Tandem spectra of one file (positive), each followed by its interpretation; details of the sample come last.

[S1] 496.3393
104.108:58 C5H14NO+, 105.111:3, 125.000:2, 184.073:100 C5H15NO4P+, 185.077:4, 313.273:3, 478.328:5 C24H49NO6P+ loss of H2O, 496.339:41 precursor
What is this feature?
lysophosphatidylcholine; LPC 16:0; C24H50NO7P; [M+H]+.

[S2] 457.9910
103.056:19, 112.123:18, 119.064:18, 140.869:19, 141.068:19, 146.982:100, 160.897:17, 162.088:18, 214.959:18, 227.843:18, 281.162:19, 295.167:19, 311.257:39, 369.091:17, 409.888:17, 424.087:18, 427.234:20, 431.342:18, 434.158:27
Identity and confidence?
Unassigned.

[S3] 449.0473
110.998:2, 114.032:2, 120.060:2, 159.006:100 C7H4NaO3+, 176.008:16 C7H5NaO4+•, 177.016:11 C7H6NaO4+, 186.147:2, 192.057:2, 196.883:2, 205.788:2, 215.885:2, 228.749:2, 270.054:2, 271.030:2, 276.990:2, 280.202:2, 295.021:23 C14H8NaO6+, 307.737:2, 312.023:14 C14H9NaO7+•, 313.031:51 C14H10NaO7+, 325.015:2, 389.030:2, 423.760:2, 449.047:75 precursor
What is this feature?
C21H14NaO10+; most likely C21H14O10 as [M+Na]+. No structure assigned. Likely class: Depsides and depsidones.

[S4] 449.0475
113.951:4, 123.124:4, 126.958:3, 131.907:3, 140.073:4, 146.105:3, 158.054:4, 159.005:69 C7H4NaO3+, 159.991:4, 176.008:19 C7H5NaO4+•, 177.016:16 C7H6NaO4+, 181.010:4 C6H6NaO5+, 198.958:4, 200.981:4, 220.095:4, 223.920:4, 233.880:4, 259.936:5, 283.728:4, 295.021:14 C14H8NaO6+, 308.785:4, 312.024:8 C14H9NaO7+•, 313.031:77 C14H10NaO7+, 328.217:4, 341.230:4, 341.236:4, 364.287:4, 449.047:100 precursor
Which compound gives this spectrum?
C21H14NaO10+; most likely C21H14O10 as [M+Na]+. No structure assigned.

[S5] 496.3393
104.108:68 C5H14NO+, 108.911:1, 122.135:1, 125.000:3, 140.887:1, 182.993:2, 184.073:100 C5H15NO4P+, 185.077:6, 185.882:1, 186.131:2, 197.191:1, 236.740:2, 243.133:1, 287.114:1, 291.225:1, 299.285:1, 318.912:2, 334.981:1, 356.699:1, 358.672:2, 368.236:1, 421.860:2, 423.041:1, 425.046:1, 431.767:1, 453.650:1, 478.328:9 C24H49NO6P+ loss of H2O, 496.338:32 precursor
What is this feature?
lysophosphatidylcholine; LPC 16:0; C24H50NO7P; [M+H]+.

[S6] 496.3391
104.108:63 C5H14NO+, 105.111:4, 122.043:2, 131.843:2, 134.870:2, 152.059:2, 161.835:2, 174.040:2, 182.218:2, 184.073:86 C5H15NO4P+, 185.076:4, 196.162:2, 285.733:2, 317.945:2, 318.317:2, 323.866:2, 355.834:2, 380.136:3, 404.866:2, 420.847:2, 478.328:16 C24H49NO6P+ loss of H2O, 496.338:100 precursor
Annotation?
LPC 16:0, C24H50NO7P, [M+H]+; lysophosphatidylcholine by its class-specific fragments.

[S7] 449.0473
108.868:2, 113.093:2, 137.863:2, 138.048:2, 146.992:2, 159.005:65 C7H4NaO3+, 176.008:10 C7H5NaO4+•, 177.016:8 C7H6NaO4+, 196.991:2, 218.860:2, 218.871:2, 235.228:2, 248.205:2, 265.798:2, 286.194:2, 289.737:2, 295.021:22 C14H8NaO6+, 299.304:2, 311.998:3, 312.023:10 C14H9NaO7+•, 313.031:70 C14H10NaO7+, 314.035:4, 343.667:2, 375.953:2, 437.220:2, 440.892:2, 449.047:100 precursor
Annotation?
C21H14NaO10+; most likely C21H14O10 as [M+Na]+. No structure assigned.

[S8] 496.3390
104.108:71 C5H14NO+, 120.100:2, 160.035:3, 177.992:2, 184.073:100 C5H15NO4P+, 185.076:3, 197.021:3, 220.877:2, 235.300:3, 263.740:3, 277.197:3, 287.159:3, 292.130:3, 294.973:3, 299.301:3, 320.178:3, 323.661:3, 329.943:2, 331.379:3, 336.715:3, 351.919:3, 433.684:3, 443.390:3, 457.385:3, 478.328:12, 491.195:3, 496.338:81 precursor
Annotation?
[M+H]+ of LPC 16:0, C24H50NO7P (rule-based lipid annotation). The spectrum gives chain length, not branching or attachment site.

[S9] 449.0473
100.130:4, 104.031:3, 107.057:4, 118.003:4, 118.071:3, 137.024:4, 159.005:100 C7H4NaO3+, 176.008:9, 177.016:6 C7H6NaO4+, 198.057:4, 231.015:4, 233.732:4, 240.901:3, 295.021:13 C14H8NaO6+, 296.231:3, 297.823:4, 303.940:3, 309.760:4, 312.024:5, 312.145:4, 313.031:67 C14H10NaO7+, 337.260:4, 352.699:4, 371.247:4, 392.974:4, 394.144:3, 413.201:3, 449.047:87 precursor
Annotation?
C21H14NaO10+; most likely C21H14O10 as [M+Na]+. No structure assigned.

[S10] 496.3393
104.108:65 C5H14NO+, 125.000:4 C2H6O4P+, 153.888:1, 184.073:100 C5H15NO4P+, 185.077:1, 253.219:1, 274.012:1, 277.830:1, 287.145:1, 293.173:1, 307.116:1, 307.335:1, 346.053:1, 353.911:1, 361.902:1, 384.132:1, 387.870:1, 407.230:1, 410.419:1, 433.032:1, 454.752:1, 478.320:1, 478.328:9 C24H49NO6P+ loss of H2O, 479.331:1, 479.420:1, 491.148:1, 492.069:1, 496.339:94 precursor
Best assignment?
LPC 16:0, C24H50NO7P, [M+H]+; lysophosphatidylcholine by its class-specific fragments. Branching and the place of the chain on the backbone are not determined.

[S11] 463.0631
127.017:3, 137.000:4, 137.928:3, 159.006:66 C7H4NaO3+, 173.021:33 C8H6NaO3+, 176.008:6, 177.016:7 C7H6NaO4+, 186.166:3, 191.040:3, 205.217:3, 210.181:3, 228.220:3, 232.282:3, 258.912:4, 272.953:4, 295.021:15 C14H8NaO6+, 306.966:4, 309.036:5 C15H10NaO6+, 313.031:29 C14H10NaO7+, 322.846:4, 327.047:42 C15H12NaO7+, 343.113:4, 345.751:3, 353.310:3, 373.038:3, 389.098:4, 392.453:4, 463.063:100 precursor
Identity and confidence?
C22H16NaO10+; most likely C22H16O10 as [M+Na]+. No structure assigned.

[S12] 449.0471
104.005:2, 140.094:2, 143.926:2, 159.005:38 C7H4NaO3+, 160.009:2, 176.008:7 C7H5NaO4+•, 177.016:3 C7H6NaO4+, 196.950:2, 208.245:2, 239.049:2, 240.073:2, 265.740:2, 291.025:2, 292.198:2, 295.021:11 C14H8NaO6+, 311.003:2, 312.023:4, 313.031:45 C14H10NaO7+, 323.838:2, 327.795:2, 327.800:2, 332.055:2, 349.900:2, 398.767:2, 400.192:2, 449.047:100 precursor
Best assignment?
C21H14NaO10+; most likely C21H14O10 as [M+Na]+. No structure assigned.

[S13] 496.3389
104.108:61 C5H14NO+, 105.111:6, 110.909:1, 125.000:2, 143.850:1, 146.979:1, 151.091:1, 155.945:1, 165.791:1, 167.021:1, 167.980:1, 182.086:1, 184.073:100 C5H15NO4P+, 185.077:4, 191.819:1, 257.161:1, 258.110:2, 285.792:1, 313.273:2, 358.385:1, 365.030:1, 403.663:1, 439.474:1, 477.316:1, 478.328:12 C24H49NO6P+ loss of H2O, 479.331:2, 496.339:48 precursor
What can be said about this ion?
lysophosphatidylcholine; LPC 16:0; C24H50NO7P; [M+H]+.

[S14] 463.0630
120.953:5, 127.981:5, 152.184:6, 159.005:100 C7H4NaO3+, 170.894:5, 173.021:58 C8H6NaO3+, 176.008:13 C7H5NaO4+•, 191.031:11 C8H8NaO4+, 221.013:5, 230.210:6, 231.121:6, 243.793:5, 262.162:6, 267.057:6, 292.988:6, 313.031:8 C14H10NaO7+, 327.047:40 C15H12NaO7+, 331.833:5, 332.667:5, 352.992:6, 376.860:7, 380.434:5, 381.944:6, 384.680:5, 438.946:6, 456.270:6, 463.063:97 precursor
Best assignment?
C22H16NaO10+; most likely C22H16O10 as [M+Na]+. No structure assigned.

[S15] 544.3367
102.912:5, 104.108:100 C5H14NO+, 111.094:5, 111.103:5, 113.070:5, 137.024:7 C7H5O3+, 146.982:23 C2H5NaO4P+, 182.045:5 C8H8NO4+, 182.994:6, 184.949:5, 193.217:5, 245.235:5, 250.105:5, 260.719:5, 273.039:18, 317.288:5, 339.288:8 C21H39O3+, 359.003:6, 364.204:5, 409.054:8, 436.371:5, 485.263:97 C23H43NaO7P+ loss of C3H9N, 486.265:7, 487.699:6, 491.224:5, 505.883:5, 529.198:6, 544.336:94 precursor
Identity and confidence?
C26H52NNaO7P+; most likely C26H52NO7P as [M+Na]+. No structure assigned. Likely class: Glycerophospholipids.

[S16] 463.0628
133.113:5, 148.003:5, 159.005:100 C7H4NaO3+, 160.009:4, 164.002:4, 173.021:71 C8H6NaO3+, 177.016:5 C7H6NaO4+, 188.028:5, 190.024:5, 191.032:22 C8H8NaO4+, 204.187:5, 224.952:5, 231.950:4, 238.860:5, 245.303:4, 295.021:20 C14H8NaO6+, 309.036:8 C15H10NaO6+, 313.031:29 C14H10NaO7+, 324.177:4, 326.039:4, 327.047:72 C15H12NaO7+, 356.389:5, 360.757:5, 365.840:5, 397.394:4, 402.448:6, 458.189:4, 463.063:86 precursor
What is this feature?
C22H16NaO10+; most likely C22H16O10 as [M+Na]+. No structure assigned. Likely class: Depsides and depsidones.

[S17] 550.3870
100.970:6, 104.108:36 C5H14NO+, 115.901:6, 118.103:5, 131.125:6, 138.072:6, 140.051:6, 168.010:6, 178.104:7, 184.073:75 C5H15NO4P+, 185.077:6, 198.125:6 C7H21NO3P+, 199.091:6, 211.229:7, 229.961:6, 271.896:6, 272.779:6, 274.250:6, 370.036:6, 393.387:6, 488.171:8, 550.385:100 precursor
What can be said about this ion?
lysophosphatidylcholine; LPC 20:1; C28H56NO7P; [M+H]+.

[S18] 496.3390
104.108:83 C5H14NO+, 105.111:4, 110.899:1, 162.804:1, 184.073:92 C5H15NO4P+, 185.077:6, 222.017:1, 235.168:1, 236.960:1, 249.966:1, 258.110:4, 260.236:1, 260.242:1, 313.273:2, 317.117:1, 336.236:1, 348.911:1, 364.279:1, 398.412:1, 403.740:1, 478.328:14, 479.332:1, 496.338:100 precursor
What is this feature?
Level 3: LPC 16:0 | C24H50NO7P | [M+H]+.

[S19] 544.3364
104.108:54 C5H14NO+, 137.024:3 C7H5O3+, 146.982:12 C2H5NaO4P+, 170.938:3, 184.073:5, 193.984:3 C4H5NO6P+, 231.776:2, 273.039:19, 275.855:3, 291.074:3, 296.895:3, 322.369:3, 345.163:3, 350.892:3, 376.706:3, 393.928:3, 407.918:3, 409.054:3, 468.447:3, 485.263:53 C23H43NaO7P+ loss of C3H9N, 503.985:4, 522.539:4, 523.439:3, 544.336:100 precursor
Which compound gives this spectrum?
C26H52NNaO7P+; most likely C26H52NO7P as [M+Na]+. No structure assigned.

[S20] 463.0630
159.006:47 C7H4NaO3+, 173.021:31 C8H6NaO3+, 174.871:4, 176.008:6 C7H5NaO4+•, 185.157:4, 191.032:5 C8H8NaO4+, 248.982:4, 277.009:4, 277.155:4, 282.151:4, 285.888:4, 293.005:4, 293.021:4, 309.037:5 C15H10NaO6+, 312.024:4, 313.031:22 C14H10NaO7+, 315.827:4, 324.053:4, 327.047:28 C15H12NaO7+, 331.028:4, 335.292:4, 352.777:5, 390.955:4, 395.152:4, 410.935:4, 439.673:4, 449.901:4, 463.063:100 precursor
Annotation?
C22H16NaO10+; most likely C22H16O10 as [M+Na]+. No structure assigned.

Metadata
Sample origin: Bathymodiolus puteoserpentis
Study design: On-tissue MALDI imaging MS/MS of cryosections from the deep-sea mussel Bathymodiolus puteoserpentis and its intracellular symbiotic bacteria. The assay supports annotation of host and symbiont metabolites within the metaFISH spatial metabolomics pipeline. No treatment groups are compared.
Preparation in this study: Cryosections of mussel gill tissue, DHB matrix, AP-MALDI imaging in positive mode with MS/MS at different collision energies on a high-resolution Orbitrap instrument.
Method: AP-MALDI imaging, DHB matrix, positive mode
Study: MetaboLights MTBLS805 - GNPS Spatial metabolomics of in situ, host-microbe interactions (On-tissue MALDI imaging MS/MS assay)
